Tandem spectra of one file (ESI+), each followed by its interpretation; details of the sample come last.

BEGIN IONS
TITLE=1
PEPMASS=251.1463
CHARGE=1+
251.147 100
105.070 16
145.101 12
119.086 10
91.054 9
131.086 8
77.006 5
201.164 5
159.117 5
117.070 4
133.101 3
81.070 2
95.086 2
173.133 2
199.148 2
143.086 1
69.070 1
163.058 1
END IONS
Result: Composition C15H23OS+; not identified further. tR 210 s.
Annotated peaks: 69.070 C5H9+ loss of C10H14OS; 77.006 C2H5OS+ loss of C13H18; 81.070 C6H9+ loss of C9H14OS; 91.054 C7H7+ loss of C8H16OS; 95.086 C7H11+ loss of C8H12OS; 105.070 C8H9+ loss of C7H14OS; 117.070 C9H9+ loss of C6H14OS; 119.086 C9H11+ loss of C6H12OS; 131.086 C10H11+ loss of C5H12OS; 133.101 C10H13+ loss of C5H10OS; 143.086 C11H11+ loss of C4H12OS; 145.101 C11H13+ loss of C4H10OS; 159.117 C12H15+ loss of C3H8OS; 163.058 C10H11S+ loss of C5H12O; 173.133 C13H17+ loss of C2H6OS; 199.148 C15H19+ loss of H4OS; 201.164 C15H21+ loss of H2OS; 251.147 precursor

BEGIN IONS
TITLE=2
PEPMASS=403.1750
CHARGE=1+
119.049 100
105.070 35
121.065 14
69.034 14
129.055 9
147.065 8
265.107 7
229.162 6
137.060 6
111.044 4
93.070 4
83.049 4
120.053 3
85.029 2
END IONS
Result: Likely formula C22H26O7 ([M+H]+, ion C22H27O7+). Likely class: Benzene and substituted derivatives. tR 211 s.
Annotated peaks: 69.034 C4H5O+; 93.070 C7H9+; 105.070 C8H9+; 111.044 C6H7O2+; 119.049 C8H7O+; 121.065 C8H9O+; 129.055 C6H9O3+; 137.060 C8H9O2+; 147.065 C6H11O4+; 265.107 C14H17O5+ loss of C8H10O2
Structure candidates for C22H26O7 [M+H]+, most likely first: Cc1ccc(C2OC3COC(c4ccc(CO)cc4)OC3C(C(O)CO)O2)cc1 (in silico) 0.06; Cc1ccc(C2OCC3OC(c4ccc(CO)cc4)OC(C(O)CO)C3O2)cc1 (in silico) 0.04; Cc1ccc(C(=O)OCC(O)C(O)C(O)C2COC(c3ccc(C)cc3)O2)cc1 (in silico) 0.04; something else 0.86

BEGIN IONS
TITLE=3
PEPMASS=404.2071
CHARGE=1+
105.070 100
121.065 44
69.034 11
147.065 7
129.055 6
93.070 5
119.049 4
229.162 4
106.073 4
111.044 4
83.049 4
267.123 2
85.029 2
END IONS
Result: Likely formula C22H26O6 ([M+NH4]+, ion C22H30NO6+). tR 213 s.
Annotated peaks: 69.034 C4H5O+; 93.070 C7H9+; 105.070 C8H9+; 121.065 C8H9O+; 129.055 C6H9O3+; 147.065 C6H11O4+
Structure candidates for C22H26O6 [M+NH4]+, most likely first: Cc1ccc(C2OC3COC(c4ccc(C)cc4)OC3C(C(O)CO)O2)cc1 0.47; Cc1ccc(C2OCC(C(O)C(O)C3COC(c4ccc(C)cc4)O3)O2)cc1 0.09; Cc1ccccc1C1OC2COC(c3ccccc3C)OC2C(C(O)CO)O1 0.04; Cc1ccc(C2OCC(C3OC(c4ccc(C)cc4)OC3C(O)CO)O2)cc1 0.03; something else 0.37

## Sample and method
Source given for the study: environmental samples
Mass spectrometer: Q Exactive
Preparation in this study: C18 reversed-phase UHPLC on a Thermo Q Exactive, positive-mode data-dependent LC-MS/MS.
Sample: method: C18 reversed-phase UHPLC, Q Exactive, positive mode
Title: EMP 500 Metabolomics
Keywords: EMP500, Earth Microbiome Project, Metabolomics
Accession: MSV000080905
